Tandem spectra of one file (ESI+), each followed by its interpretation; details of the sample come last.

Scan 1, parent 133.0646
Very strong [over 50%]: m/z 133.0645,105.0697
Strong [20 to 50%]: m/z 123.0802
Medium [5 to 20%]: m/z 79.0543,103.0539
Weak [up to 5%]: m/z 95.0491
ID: The ion is C9H9O+. Likely class: Benzene and substituted derivatives. RT = 4.2 min.
Peak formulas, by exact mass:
- 79.0543 C6H7+ loss of C3H2O
- 95.0491 C6H7O+ loss of C3H2
- 103.0539 C8H7+ loss of CH2O
- 105.0697 C8H9+ loss of CO
- 133.0645 C9H9O+ (precursor)

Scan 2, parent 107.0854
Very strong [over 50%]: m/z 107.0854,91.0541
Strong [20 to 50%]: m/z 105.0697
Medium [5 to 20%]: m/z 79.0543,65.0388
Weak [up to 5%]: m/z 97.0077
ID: The ion is C8H11+. RT = 4.2 min.
Peak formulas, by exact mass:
- 65.0388 C5H5+ loss of C3H6
- 79.0543 C6H7+ loss of C2H4
- 91.0541 C7H7+ loss of CH4
- 107.0854 C8H11+ (precursor)

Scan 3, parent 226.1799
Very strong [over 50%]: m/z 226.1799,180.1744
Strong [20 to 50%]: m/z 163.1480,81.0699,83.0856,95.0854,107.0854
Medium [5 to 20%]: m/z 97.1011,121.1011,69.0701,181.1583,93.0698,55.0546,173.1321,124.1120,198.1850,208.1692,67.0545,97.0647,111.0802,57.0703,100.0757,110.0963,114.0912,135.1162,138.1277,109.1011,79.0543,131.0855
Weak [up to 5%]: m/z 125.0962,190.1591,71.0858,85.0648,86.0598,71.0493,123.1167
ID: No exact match. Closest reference: FA 13:1;O2 ([M+H-H2O]+ 227.1642), shifted by -0.9840 (+HN -O). That gives C13H24NO2+. Reads as O replaced by NH (such as acid to amide). The scaffold is a hypothesis. RT = 4.4 min.
Peak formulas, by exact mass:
- 55.0546 C4H7+
- 57.0703 C4H9+
- 67.0545 C5H7+
- 69.0701 C5H9+
- 71.0493 C4H7O+
- 71.0858 C5H11+
- 79.0543 C6H7+
- 81.0699 C6H9+
- 83.0856 C6H11+
- 85.0648 C5H9O+
- 93.0698 C7H9+
- 95.0854 C7H11+
- 97.0647 C6H9O+
- 97.1011 C7H13+
- 100.0757 C5H10NO+
- 107.0854 C8H11+
- 109.1011 C8H13+
- 110.0963 C7H12N+
- 111.0802 C7H11O+
- 114.0912 C6H12NO+
- 121.1011 C9H13+
- 123.1167 C9H15+
- 124.1120 C8H14N+
- 125.0962 C8H13O+
- 135.1162 C10H15+ loss of C3H9NO2
- 138.1277 C9H16N+ loss of C4H8O2
- 163.1480 C12H19+ loss of CH5NO2
- 180.1744 C12H22N+ loss of CH2O2
- 181.1583 C12H21O+ loss of CH3NO
- 226.1799 C13H24NO2+ (precursor)

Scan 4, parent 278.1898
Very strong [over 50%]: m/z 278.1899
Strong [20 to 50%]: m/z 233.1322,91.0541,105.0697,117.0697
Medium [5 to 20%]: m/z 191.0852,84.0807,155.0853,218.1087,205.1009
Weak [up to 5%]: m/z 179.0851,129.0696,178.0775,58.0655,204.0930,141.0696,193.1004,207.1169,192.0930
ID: C20H23N, seen as [M+H]+. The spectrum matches Amitriptyline, c12ccccc1CCc1ccccc1C2=CCCN(C)C (MSI level 2). Compound class: Benzenoids > Dibenzocycloheptenes. RT = 4.4 min.
Peak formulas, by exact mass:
- 58.0655 C3H8N+ dimethyliminium
- 84.0807 C5H10N+
- 91.0541 C7H7+ benzyl/tropylium
- 105.0697 C8H9+
- 117.0697 C9H9+
- 129.0696 C10H9+
- 141.0696 C11H9+
- 155.0853 C12H11+
- 179.0851 C14H11+ loss of C6H13N
- 191.0852 C15H11+ loss of C5H13N
- 193.1004 C15H13+ loss of C5H11N
- 205.1009 C16H13+ loss of C4H11N
- 207.1169 C16H15+ loss of C4H9N
- 218.1087 C17H14+•
- 233.1322 C18H17+ loss of C2H7N
- 278.1899 C20H24N+ (precursor)

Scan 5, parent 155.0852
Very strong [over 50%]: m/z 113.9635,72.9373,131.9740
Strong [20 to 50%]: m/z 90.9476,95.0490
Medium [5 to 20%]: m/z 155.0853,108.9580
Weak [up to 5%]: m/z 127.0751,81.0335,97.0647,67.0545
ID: Unassigned. RT = 4.4 min

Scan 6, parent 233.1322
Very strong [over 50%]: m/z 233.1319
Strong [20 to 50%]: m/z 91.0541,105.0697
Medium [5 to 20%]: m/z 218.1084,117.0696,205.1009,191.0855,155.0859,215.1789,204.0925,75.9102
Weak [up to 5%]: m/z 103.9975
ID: The ion is C18H17+. RT = 4.4 min.
Peak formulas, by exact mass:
- 91.0541 C7H7+
- 105.0697 C8H9+
- 117.0696 C9H9+
- 155.0859 C12H11+ loss of C6H6
- 191.0855 C15H11+ loss of C3H6
- 204.0925 C16H12+•
- 205.1009 C16H13+ loss of C2H4
- 218.1084 C17H14+•
- 233.1319 C18H17+ (precursor)

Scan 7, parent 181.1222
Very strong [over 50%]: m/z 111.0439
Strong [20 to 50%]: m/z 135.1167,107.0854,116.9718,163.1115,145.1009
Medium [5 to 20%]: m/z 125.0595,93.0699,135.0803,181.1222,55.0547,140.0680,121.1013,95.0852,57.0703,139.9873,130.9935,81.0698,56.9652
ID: The ion is C11H17O2+. RT = 4.6 min.
Peak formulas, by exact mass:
- 55.0547 C4H7+
- 57.0703 C4H9+
- 81.0698 C6H9+
- 93.0699 C7H9+ loss of C4H8O2
- 95.0852 C7H11+ loss of C4H6O2
- 107.0854 C8H11+ loss of C3H6O2
- 111.0439 C6H7O2+ loss of C5H10
- 121.1013 C9H13+ loss of C2H4O2
- 125.0595 C7H9O2+ loss of C4H8
- 135.0803 C9H11O+ loss of C2H6O
- 135.1167 C10H15+ loss of CH2O2
- 145.1009 C11H13+ loss of 2 H2O
- 163.1115 C11H15O+ loss of H2O
- 181.1222 C11H17O2+ (precursor)

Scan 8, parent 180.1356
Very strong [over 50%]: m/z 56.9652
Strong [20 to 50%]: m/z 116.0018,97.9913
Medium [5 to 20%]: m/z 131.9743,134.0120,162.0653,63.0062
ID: No annotation. RT = 4.6 min

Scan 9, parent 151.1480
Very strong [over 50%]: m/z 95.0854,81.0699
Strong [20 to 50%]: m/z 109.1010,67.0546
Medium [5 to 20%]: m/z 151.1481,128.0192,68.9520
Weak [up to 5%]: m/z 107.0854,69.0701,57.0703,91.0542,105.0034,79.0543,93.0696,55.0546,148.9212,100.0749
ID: The ion is C11H19+. RT = 4.7 min.
Peak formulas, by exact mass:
- 57.0703 C4H9+ loss of C7H10
- 67.0546 C5H7+ loss of C6H12
- 69.0701 C5H9+ loss of C6H10
- 81.0699 C6H9+ loss of C5H10
- 95.0854 C7H11+ loss of C4H8
- 107.0854 C8H11+ loss of C3H8
- 109.1010 C8H13+ loss of C3H6
- 151.1481 C11H19+ (precursor)

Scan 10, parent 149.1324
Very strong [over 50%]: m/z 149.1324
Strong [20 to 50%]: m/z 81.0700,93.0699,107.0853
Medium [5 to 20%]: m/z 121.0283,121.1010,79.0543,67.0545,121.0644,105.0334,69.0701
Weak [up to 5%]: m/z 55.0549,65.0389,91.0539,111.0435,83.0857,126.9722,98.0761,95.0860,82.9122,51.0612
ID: The ion is C11H17+. RT = 4.8 min.
Peak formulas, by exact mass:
- 55.0549 C4H7+ loss of C7H10
- 65.0389 C5H5+ loss of C6H12
- 67.0545 C5H7+ loss of C6H10
- 69.0701 C5H9+ loss of C6H8
- 79.0543 C6H7+ loss of C5H10
- 81.0700 C6H9+ loss of C5H8
- 83.0857 C6H11+ loss of C5H6
- 91.0539 C7H7+ loss of C4H10
- 93.0699 C7H9+ loss of C4H8
- 95.0860 C7H11+ loss of C4H6
- 107.0853 C8H11+ loss of C3H6
- 121.1010 C9H13+ loss of C2H4
- 149.1324 C11H17+ (precursor)

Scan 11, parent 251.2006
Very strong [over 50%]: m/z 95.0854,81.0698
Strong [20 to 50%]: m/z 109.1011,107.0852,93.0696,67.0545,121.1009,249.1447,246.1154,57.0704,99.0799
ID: The ion is C16H27O2+. Likely class: Fatty Acyls. RT = 4.8 min.
Peak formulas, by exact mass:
- 57.0704 C4H9+
- 67.0545 C5H7+
- 81.0698 C6H9+
- 93.0696 C7H9+
- 95.0854 C7H11+
- 99.0799 C6H11O+
- 107.0852 C8H11+
- 109.1011 C8H13+
- 121.1009 C9H13+

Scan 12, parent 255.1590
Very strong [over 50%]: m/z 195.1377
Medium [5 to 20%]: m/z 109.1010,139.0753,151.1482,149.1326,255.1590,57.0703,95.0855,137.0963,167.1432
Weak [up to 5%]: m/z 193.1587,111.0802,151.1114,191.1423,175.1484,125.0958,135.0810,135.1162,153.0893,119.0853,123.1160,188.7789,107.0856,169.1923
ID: C14H23O4+; most likely C14H22O4 as [M+H]+. No structure assigned. RT = 4.8 min.
Peak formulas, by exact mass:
- 57.0703 C4H9+
- 95.0855 C7H11+
- 109.1010 C8H13+
- 111.0802 C7H11O+
- 137.0963 C9H13O+
- 139.0753 C8H11O2+
- 149.1326 C11H17+
- 151.1114 C10H15O+
- 151.1482 C11H19+
- 167.1432 C11H19O+ loss of C3H4O3
- 193.1587 C13H21O+ loss of CH2O3
- 195.1377 C12H19O2+ loss of C2H4O2
- 255.1590 C14H23O4+ (precursor)

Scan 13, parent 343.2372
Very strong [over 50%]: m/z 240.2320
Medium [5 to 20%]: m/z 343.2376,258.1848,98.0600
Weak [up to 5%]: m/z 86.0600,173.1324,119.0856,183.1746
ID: Best formula C21H30N2O2 as [M+H]+; not identified further. RT = 4.9 min.
Peak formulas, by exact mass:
- 86.0600 C4H8NO+
- 98.0600 C5H8NO+
- 119.0856 C9H11+
- 173.1324 C13H17+
- 258.1848 C17H24NO+ loss of C4H7NO
- 343.2376 C21H31N2O2+ (precursor)

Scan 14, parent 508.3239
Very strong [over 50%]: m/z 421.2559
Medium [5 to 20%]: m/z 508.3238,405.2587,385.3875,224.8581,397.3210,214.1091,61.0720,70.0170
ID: Unassigned. RT = 4.9 min

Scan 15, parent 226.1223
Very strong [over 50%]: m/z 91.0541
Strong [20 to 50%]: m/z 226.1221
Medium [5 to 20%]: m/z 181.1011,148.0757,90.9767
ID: The ion is C15H16NO+. RT = 5.1 min.
Peak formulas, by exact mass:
- 91.0541 C7H7+
- 148.0757 C9H10NO+ loss of C6H6
- 181.1011 C14H13+ loss of CH3NO
- 226.1221 C15H16NO+ (precursor)

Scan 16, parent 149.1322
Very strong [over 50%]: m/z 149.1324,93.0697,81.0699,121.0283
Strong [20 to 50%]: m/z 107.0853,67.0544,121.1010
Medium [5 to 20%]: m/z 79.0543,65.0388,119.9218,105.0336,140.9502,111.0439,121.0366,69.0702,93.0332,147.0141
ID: The ion is C11H17+. RT = 5.2 min.
Peak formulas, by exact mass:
- 65.0388 C5H5+ loss of C6H12
- 67.0544 C5H7+ loss of C6H10
- 69.0702 C5H9+ loss of C6H8
- 79.0543 C6H7+ loss of C5H10
- 81.0699 C6H9+ loss of C5H8
- 93.0697 C7H9+ loss of C4H8
- 107.0853 C8H11+ loss of C3H6
- 121.1010 C9H13+ loss of C2H4
- 149.1324 C11H17+ (precursor)

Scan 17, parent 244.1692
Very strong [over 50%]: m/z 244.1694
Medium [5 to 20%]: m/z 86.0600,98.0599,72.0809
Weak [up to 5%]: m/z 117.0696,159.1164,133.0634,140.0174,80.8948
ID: The ion is C16H22NO+. RT = 5.2 min.
Peak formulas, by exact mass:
- 72.0809 C4H10N+
- 86.0600 C4H8NO+
- 98.0599 C5H8NO+
- 117.0696 C9H9+
- 159.1164 C12H15+ loss of C4H7NO
- 244.1694 C16H22NO+ (precursor)

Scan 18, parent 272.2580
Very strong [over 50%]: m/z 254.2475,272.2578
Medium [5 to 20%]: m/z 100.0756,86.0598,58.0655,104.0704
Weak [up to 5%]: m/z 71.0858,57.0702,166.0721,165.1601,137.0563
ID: C16H34NO2+; most likely C16H33NO2 as [M+H]+. No structure assigned. RT = 5.2 min.
Peak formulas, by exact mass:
- 58.0655 C3H8N+
- 86.0598 C4H8NO+
- 100.0756 C5H10NO+
- 104.0704 C4H10NO2+
- 254.2475 C16H32NO+ loss of H2O
- 272.2578 C16H34NO2+ (precursor)
Chance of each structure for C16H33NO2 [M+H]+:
- 0.11 CCCCCCCCCCCCN1CCOC(O)C1 (in silico)
- 0.89 none of these

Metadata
Source given for the study: environmental samples
Acquired on: Q Exactive
Study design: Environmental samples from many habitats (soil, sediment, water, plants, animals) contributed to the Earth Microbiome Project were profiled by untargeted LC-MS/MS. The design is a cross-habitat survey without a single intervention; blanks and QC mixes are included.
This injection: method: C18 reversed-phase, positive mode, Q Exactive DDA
Project: Earth Microbiome Project - EMP500 - Metabolomics v2 - Q-Exactive
Keywords: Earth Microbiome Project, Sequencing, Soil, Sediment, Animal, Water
